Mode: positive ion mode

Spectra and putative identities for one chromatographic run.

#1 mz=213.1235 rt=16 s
213.123:999[C10H17N2O3+ (precursor)] 197.092:80[C9H13N2O3+ (CH4 lost)] 195.113:40[C10H15N2O2+ (H2O lost)] 179.082:23 168.113:36 156.975:23 124.095:66 123.092:838[C7H11N2+ (C3H6O3 lost)] 110.071:37 96.044:93[C5H6NO+] 95.060:22 82.065:33 71.049:28 70.065:31
Annotation: Composition C10H17N2O3+; not identified further.

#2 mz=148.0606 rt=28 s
148.060:68[C5H10NO4+ (precursor)] 130.086:24 130.050:300[C5H8NO3+ (H2O lost)] 102.055:302[C4H8NO2+ (CH2O2 lost)] 85.048:50 84.081:46 84.044:999[C4H6NO+ (CH2O2 + H2O lost)] 56.050:26[C3H6N+ (C2H4O4 lost)]
Annotation: Level 2: glutamic acid | C5H9NO4 | [M+H]+ | NC(CCC(=O)O)C(=O)O. Belongs to Organic acids and derivatives / Carboxylic acids and derivatives.

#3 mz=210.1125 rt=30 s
210.113:999[C11H16NO3+ (precursor)] 193.134:20 149.060:27 126.055:54[C6H8NO2+ (C5H8O lost)] 112.039:20 111.063:57 110.060:826[C6H8NO+] 102.063:28 101.060:438[C5H9O2+] 87.044:44[C4H7O2+] 83.049:82[C5H7O+] 70.065:21 59.050:33 55.055:187[C4H7+]
Annotation: Composition C11H16NO3+; not identified further.
Candidates for C11H15NO3 [M+H]+, with the chance of each: 5-(4-methyl-2-oxo-1-pyridinyl)pentanoic acid, Cc1ccn(CCCCC(=O)O)c(=O)c1 (6%); 5-(3-methyl-2-oxo-1-pyridinyl)pentanoic acid, Cc1cccn(CCCCC(=O)O)c1=O (4%); not listed (90%)
